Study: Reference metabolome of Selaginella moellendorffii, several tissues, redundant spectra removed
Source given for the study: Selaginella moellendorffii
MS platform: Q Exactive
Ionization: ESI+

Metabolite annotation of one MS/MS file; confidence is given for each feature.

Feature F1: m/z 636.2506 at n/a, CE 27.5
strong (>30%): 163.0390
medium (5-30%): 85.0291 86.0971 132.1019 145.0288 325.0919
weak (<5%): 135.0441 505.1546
Precursor ion composition C27H42NO16+; no structure assigned.
Peaks: 85.0291 = C4H5O2+; 145.0288 = C9H5O2+; 163.0390 = C9H7O3+; 325.0919 = C15H17O8+

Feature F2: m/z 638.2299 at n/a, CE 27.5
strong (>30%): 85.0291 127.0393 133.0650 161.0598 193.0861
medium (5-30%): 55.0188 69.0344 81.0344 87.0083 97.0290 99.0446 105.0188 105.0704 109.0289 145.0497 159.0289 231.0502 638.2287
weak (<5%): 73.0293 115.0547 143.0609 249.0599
Level 3: related to the [M+NH4]+ ion of 3-[4-(beta-D-Glucopyranosyloxy)-3,5-dimethoxyphenyl]-2-propen-1-yl beta-D-glucopyranoside, COc1cc(C=CCOC2OC(CO)C(O)C(O)C2O)cc(OC)c1OC1OC(CO)C(O)C(O)C1O, with +C3H2O3 (+86.0004 Da). 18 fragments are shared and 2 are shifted. So [M+NH4]+ of C26H36O17. Likely change: a malonyl group added. Treat the relationship as a lead only.
Peaks: 55.0188 = C3H3O+; 69.0344 = C4H5O+; 73.0293 = C3H5O2+; 81.0344 = C5H5O+; 85.0291 = C4H5O2+; 97.0290 = C5H5O2+; 99.0446 = C5H7O2+; 105.0704 = C8H9+; 109.0289 = C6H5O2+; 115.0547 = C9H7+; 127.0393 = C6H7O3+; 133.0650 = C9H9O+; 145.0497 = C6H9O4+; 159.0289 = C6H7O5+; 161.0598 = C10H9O2+; 193.0861 = C11H13O3+; 231.0502 = C9H11O7+; 638.2287 = C26H40NO17+ precursor

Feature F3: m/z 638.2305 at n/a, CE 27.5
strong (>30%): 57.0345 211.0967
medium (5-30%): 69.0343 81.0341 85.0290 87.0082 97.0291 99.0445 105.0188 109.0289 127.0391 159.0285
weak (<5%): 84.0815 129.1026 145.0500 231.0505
C26H40NO17+; most likely C26H36O17 as [M+NH4]+. No structure assigned. Class: Organooxygen compounds.
Peaks: 57.0345 = C3H5O+; 69.0343 = C4H5O+; 81.0341 = C5H5O+; 85.0290 = C4H5O2+; 87.0082 = C3H3O3+; 97.0291 = C5H5O2+; 99.0445 = C5H7O2+; 105.0188 = C3H5O4+; 109.0289 = C6H5O2+; 127.0391 = C6H7O3+; 159.0285 = C6H7O5+; 211.0967 = C11H15O4+; 231.0505 = C9H11O7+

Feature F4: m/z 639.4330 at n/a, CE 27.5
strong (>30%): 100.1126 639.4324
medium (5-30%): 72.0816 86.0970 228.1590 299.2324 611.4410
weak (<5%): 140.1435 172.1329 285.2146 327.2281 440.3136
C33H59N4O8+; most likely C33H58N4O8 as [M+H]+. No structure assigned. Class: Peptidomimetics.
Possible structures for C33H58N4O8 [M+H]+ (probability): Sporidesmolide-I, CC(C)CC1N=C(O)C(C(C)C)N=C(O)C(C(C)C)OC(=O)C(CC(C)C)N(C)C(=O)C(C(C)C)N=C(O)C(C(C)C)OC1=O, p=0.30; CC(C)CC1NC(=O)C(C(C)C)NC(=O)CC(C)COC(=O)C(CC(C)C)N(C)C(=O)C(C(C)C)NC(=O)C(C(C)C)OC1=O, p=0.15; other, p=0.55
Peaks: 72.0816 = C4H10N+; 86.0970 = C5H12N+; 100.1126 = C6H14N+; 228.1590 = C12H22NO3+; 611.4410 = C32H59N4O7+ (CO lost); 639.4324 = C33H59N4O8+ precursor

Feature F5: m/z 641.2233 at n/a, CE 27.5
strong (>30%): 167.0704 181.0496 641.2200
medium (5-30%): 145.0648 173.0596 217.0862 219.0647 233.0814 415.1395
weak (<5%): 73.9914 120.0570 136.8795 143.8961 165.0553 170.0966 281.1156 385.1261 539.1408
Unassigned.

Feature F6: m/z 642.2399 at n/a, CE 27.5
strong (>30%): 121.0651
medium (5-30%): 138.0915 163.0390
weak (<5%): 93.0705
Tentative composition C29H40NO15+.
Peaks: 121.0651 = C8H9O+; 138.0915 = C8H12NO+; 163.0390 = C9H7O3+

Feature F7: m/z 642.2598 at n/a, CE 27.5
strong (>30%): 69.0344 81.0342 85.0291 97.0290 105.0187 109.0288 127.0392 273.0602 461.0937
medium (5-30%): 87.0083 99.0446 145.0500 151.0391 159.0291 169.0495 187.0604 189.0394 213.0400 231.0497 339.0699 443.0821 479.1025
The ion is C26H44NO17+.
Peaks: 69.0344 = C4H5O+; 81.0342 = C5H5O+; 85.0291 = C4H5O2+; 87.0083 = C3H3O3+; 97.0290 = C5H5O2+; 99.0446 = C5H7O2+; 105.0187 = C3H5O4+; 109.0288 = C6H5O2+; 127.0392 = C6H7O3+; 145.0500 = C6H9O4+; 151.0391 = C8H7O3+; 159.0291 = C6H7O5+; 169.0495 = C8H9O4+; 187.0604 = C8H11O5+; 189.0394 = C7H9O6+; 213.0400 = C9H9O6+; 231.0497 = C9H11O7+; 273.0602 = C11H13O8+

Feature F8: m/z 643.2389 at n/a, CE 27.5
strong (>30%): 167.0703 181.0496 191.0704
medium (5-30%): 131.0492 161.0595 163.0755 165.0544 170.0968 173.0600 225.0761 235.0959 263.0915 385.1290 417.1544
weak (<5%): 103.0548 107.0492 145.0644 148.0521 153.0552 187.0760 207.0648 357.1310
[M+H]+, C33H38O13, COc1cc(C(=O)C(CO)Oc2c(OC)cc(C3OCC4C(c5cc(OC)c(O)c(OC)c5)OCC34)cc2OC)cc(OC)c1O, HDPP-syringaresinol [level 2].
Peaks: 103.0548 = C8H7+; 107.0492 = C7H7O+; 131.0492 = C9H7O+; 145.0644 = C10H9O+; 153.0552 = C8H9O3+ (piece *c1cc(OC)c(O)c(OC)c1); 161.0595 = C10H9O2+; 163.0755 = C10H11O2+; 165.0544 = C9H9O3+; 167.0703 = C9H11O3+; 173.0600 = C11H9O2+; 181.0496 = C9H9O4+ (piece *C(=O)c1cc(OC)c(O)c(OC)c1); 187.0760 = C12H11O2+; 191.0704 = C11H11O3+; 207.0648 = C11H11O4+; 225.0761 = C11H13O5+ (piece *C(CO)C(=O)c1cc(OC)c(O)c(OC)c1); 263.0915 = C14H15O5+; 385.1290 = C21H21O7+; 417.1544 = C22H25O8+

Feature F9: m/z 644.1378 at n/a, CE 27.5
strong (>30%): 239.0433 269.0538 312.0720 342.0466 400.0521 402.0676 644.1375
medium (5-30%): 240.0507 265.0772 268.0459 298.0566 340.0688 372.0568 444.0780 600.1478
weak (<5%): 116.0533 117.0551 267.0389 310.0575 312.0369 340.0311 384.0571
No annotation.

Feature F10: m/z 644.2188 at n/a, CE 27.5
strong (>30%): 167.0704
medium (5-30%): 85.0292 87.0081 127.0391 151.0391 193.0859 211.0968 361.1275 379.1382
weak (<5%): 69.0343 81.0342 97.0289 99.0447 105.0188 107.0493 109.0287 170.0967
C28H38NO16+; most likely C28H34O16 as [M+NH4]+. No structure assigned.
Peaks: 69.0343 = C4H5O+; 81.0342 = C5H5O+; 85.0292 = C4H5O2+; 87.0081 = C3H3O3+; 97.0289 = C5H5O2+; 109.0287 = C6H5O2+; 127.0391 = C6H7O3+; 151.0391 = C8H7O3+; 167.0704 = C9H11O3+; 193.0859 = C11H13O3+; 211.0968 = C11H15O4+; 379.1382 = C19H23O8+

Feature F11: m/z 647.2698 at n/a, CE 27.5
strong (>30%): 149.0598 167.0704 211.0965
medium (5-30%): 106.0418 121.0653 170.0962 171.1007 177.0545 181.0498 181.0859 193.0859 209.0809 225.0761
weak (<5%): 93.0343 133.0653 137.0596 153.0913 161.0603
The ion is C33H43O13+.
Peaks: 121.0653 = C8H9O+; 149.0598 = C9H9O2+; 167.0704 = C9H11O3+; 177.0545 = C10H9O3+; 181.0498 = C9H9O4+; 181.0859 = C10H13O3+; 193.0859 = C11H13O3+; 209.0809 = C11H13O4+; 211.0965 = C11H15O4+; 225.0761 = C11H13O5+

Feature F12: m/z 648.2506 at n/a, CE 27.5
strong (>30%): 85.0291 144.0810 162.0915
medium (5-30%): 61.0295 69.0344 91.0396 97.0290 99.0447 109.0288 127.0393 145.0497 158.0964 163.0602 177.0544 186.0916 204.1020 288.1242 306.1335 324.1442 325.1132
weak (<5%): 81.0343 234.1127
The ion is C28H42NO16+. Class: Organooxygen compounds.
Peaks: 69.0344 = C4H5O+; 81.0343 = C5H5O+; 85.0291 = C4H5O2+; 91.0396 = C3H7O3+; 97.0290 = C5H5O2+; 99.0447 = C5H7O2+; 109.0288 = C6H5O2+; 127.0393 = C6H7O3+; 144.0810 = C10H10N+; 145.0497 = C6H9O4+; 158.0964 = C11H12N+; 162.0915 = C10H12NO+; 163.0602 = C6H11O5+; 177.0544 = C10H9O3+; 186.0916 = C12H12NO+; 204.1020 = C12H14NO2+; 234.1127 = C13H16NO3+; 288.1242 = C16H18NO4+; 306.1335 = C16H20NO5+; 324.1442 = C16H22NO6+; 325.1132 = C12H21O10+

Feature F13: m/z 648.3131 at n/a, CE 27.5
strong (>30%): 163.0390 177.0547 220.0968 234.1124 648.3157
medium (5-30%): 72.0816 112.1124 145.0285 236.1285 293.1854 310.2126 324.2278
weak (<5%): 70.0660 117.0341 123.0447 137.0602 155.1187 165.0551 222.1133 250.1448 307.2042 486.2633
C32H46N3O11+; most likely C32H45N3O11 as [M+H]+. No structure assigned.
Peaks: 70.0660 = C4H8N+; 72.0816 = C4H10N+; 112.1124 = C7H14N+; 117.0341 = C8H5O+; 123.0447 = C7H7O2+; 137.0602 = C8H9O2+; 145.0285 = C9H5O2+; 155.1187 = C8H15N2O+; 163.0390 = C9H7O3+; 165.0551 = C9H9O3+; 177.0547 = C10H9O3+; 220.0968 = C12H14NO3+; 222.1133 = C12H16NO3+; 234.1124 = C13H16NO3+; 236.1285 = C13H18NO3+; 250.1448 = C14H20NO3+; 310.2126 = C16H28N3O3+; 324.2278 = C17H30N3O3+; 486.2633 = C31H36NO4+; 648.3157 = C32H46N3O11+ precursor

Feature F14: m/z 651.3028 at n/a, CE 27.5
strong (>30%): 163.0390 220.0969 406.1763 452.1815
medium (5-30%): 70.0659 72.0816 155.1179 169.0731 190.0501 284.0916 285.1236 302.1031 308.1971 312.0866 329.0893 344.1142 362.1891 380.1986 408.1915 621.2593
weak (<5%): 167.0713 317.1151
Unknown.

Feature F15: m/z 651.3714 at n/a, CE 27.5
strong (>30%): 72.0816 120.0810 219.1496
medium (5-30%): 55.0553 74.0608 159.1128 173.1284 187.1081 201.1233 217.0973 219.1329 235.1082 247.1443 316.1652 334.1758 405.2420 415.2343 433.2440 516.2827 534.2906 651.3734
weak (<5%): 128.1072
C31H51N6O9+; most likely C31H50N6O9 as [M+H]+. No structure assigned. Class: Polypeptides.
Possible structures for C31H50N6O9 [M+H]+ (probability): CC(C)C(N)C(=O)NC(Cc1ccccc1)C(=O)NC(CO)C(=O)NC(C(=O)NC(C(=O)NC(C(=O)O)C(C)C)C(C)O)C(C)C (in silico), p=0.16; other, p=0.84
Peaks: 55.0553 = C4H7+; 72.0816 = C4H10N+; 74.0608 = C3H8NO+; 120.0810 = C8H10N+; 128.1072 = C7H14NO+; 159.1128 = C7H15N2O2+; 173.1284 = C8H17N2O2+; 187.1081 = C8H15N2O3+; 201.1233 = C9H17N2O3+; 217.0973 = C12H13N2O2+; 219.1496 = C13H19N2O+; 235.1082 = C12H15N2O3+; 247.1443 = C14H19N2O2+; 316.1652 = C17H22N3O3+; 334.1758 = C17H24N3O4+; 516.2827 = C26H38N5O6+; 651.3734 = C31H51N6O9+ precursor

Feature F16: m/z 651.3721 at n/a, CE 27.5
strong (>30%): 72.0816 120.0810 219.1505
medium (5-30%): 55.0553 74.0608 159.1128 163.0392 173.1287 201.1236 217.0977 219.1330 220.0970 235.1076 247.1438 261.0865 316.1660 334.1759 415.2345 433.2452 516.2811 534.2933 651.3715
C31H51N6O9+; most likely C31H50N6O9 as [M+H]+. No structure assigned. Class: Polypeptides.
Possible structures for C31H50N6O9 [M+H]+ (probability): CC(C)C(N)C(=O)NC(Cc1ccccc1)C(=O)NC(CO)C(=O)NC(C(=O)NC(C(=O)NC(C(=O)O)C(C)C)C(C)O)C(C)C (in silico), p=0.16; other, p=0.84
Peaks: 55.0553 = C4H7+; 72.0816 = C4H10N+; 74.0608 = C3H8NO+; 120.0810 = C8H10N+; 159.1128 = C7H15N2O2+; 163.0392 = C9H7O3+; 173.1287 = C8H17N2O2+; 201.1236 = C9H17N2O3+; 217.0977 = C12H13N2O2+; 219.1505 = C13H19N2O+; 220.0970 = C12H14NO3+; 235.1076 = C12H15N2O3+; 247.1438 = C14H19N2O2+; 316.1660 = C17H22N3O3+; 334.1759 = C17H24N3O4+; 516.2811 = C26H38N5O6+; 534.2933 = C26H40N5O7+; 651.3715 = C31H51N6O9+ precursor

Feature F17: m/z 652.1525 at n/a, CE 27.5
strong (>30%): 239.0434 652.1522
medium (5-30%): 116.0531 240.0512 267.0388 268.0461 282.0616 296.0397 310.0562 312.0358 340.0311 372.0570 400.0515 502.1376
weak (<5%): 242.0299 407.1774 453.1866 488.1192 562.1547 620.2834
Not annotated.

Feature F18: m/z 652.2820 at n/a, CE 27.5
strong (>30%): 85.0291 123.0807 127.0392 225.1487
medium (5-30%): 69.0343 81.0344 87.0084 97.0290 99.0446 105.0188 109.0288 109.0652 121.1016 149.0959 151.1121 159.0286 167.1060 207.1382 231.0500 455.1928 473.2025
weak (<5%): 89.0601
C28H46NO16+; most likely C28H42O16 as [M+NH4]+. No structure assigned.
Peaks: 69.0343 = C4H5O+; 81.0344 = C5H5O+; 85.0291 = C4H5O2+; 87.0084 = C3H3O3+; 89.0601 = C4H9O2+; 97.0290 = C5H5O2+; 99.0446 = C5H7O2+; 105.0188 = C3H5O4+; 109.0288 = C6H5O2+; 109.0652 = C7H9O+; 121.1016 = C9H13+; 123.0807 = C8H11O+; 127.0392 = C6H7O3+; 149.0959 = C10H13O+; 151.1121 = C10H15O+; 159.0286 = C6H7O5+; 167.1060 = C10H15O2+; 207.1382 = C13H19O2+; 225.1487 = C13H21O3+; 231.0500 = C9H11O7+; 455.1928 = C22H31O10+; 473.2025 = C22H33O11+

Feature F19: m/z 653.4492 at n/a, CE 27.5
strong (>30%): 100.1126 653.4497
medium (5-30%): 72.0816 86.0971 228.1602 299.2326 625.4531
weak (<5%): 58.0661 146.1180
C34H61N4O8+; most likely C34H60N4O8 as [M+H]+. No structure assigned. Class: Peptidomimetics.
Possible structures for C34H60N4O8 [M+H]+ (probability): CC(C)CC1NC(=O)C(C(C)C)NC(=O)C(C(C)C)OC(=O)C(CC(C)C)N(C)C(=O)C(C(C)C)NC(=O)C(CC(C)C)OC1=O, p=0.10; Sporidesmolide II, CCC(C)C1N=C(O)C(C(C)C)OC(=O)C(CC(C)C)N(C)C(=O)C(C(C)C)N=C(O)C(C(C)C)OC(=O)C(CC(C)C)N=C1O, p=0.08; other, p=0.82
Peaks: 72.0816 = C4H10N+; 86.0971 = C5H12N+; 100.1126 = C6H14N+; 228.1602 = C12H22NO3+; 299.2326 = C16H31N2O3+; 625.4531 = C33H61N4O7+ (CO lost); 653.4497 = C34H61N4O8+ precursor

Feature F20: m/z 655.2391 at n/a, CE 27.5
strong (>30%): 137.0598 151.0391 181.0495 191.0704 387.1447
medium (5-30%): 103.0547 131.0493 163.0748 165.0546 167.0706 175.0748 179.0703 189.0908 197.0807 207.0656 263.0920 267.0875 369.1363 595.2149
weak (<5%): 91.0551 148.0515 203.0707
C34H39O13+; most likely C34H38O13 as [M+H]+. No structure assigned.
Peaks: 91.0551 = C7H7+; 103.0547 = C8H7+; 131.0493 = C9H7O+; 137.0598 = C8H9O2+; 151.0391 = C8H7O3+; 163.0748 = C10H11O2+; 165.0546 = C9H9O3+; 167.0706 = C9H11O3+; 175.0748 = C11H11O2+; 179.0703 = C10H11O3+; 181.0495 = C9H9O4+; 189.0908 = C12H13O2+; 191.0704 = C11H11O3+; 197.0807 = C10H13O4+; 203.0707 = C12H11O3+; 207.0656 = C11H11O4+; 263.0920 = C14H15O5+; 267.0875 = C13H15O6+; 387.1447 = C21H23O7+
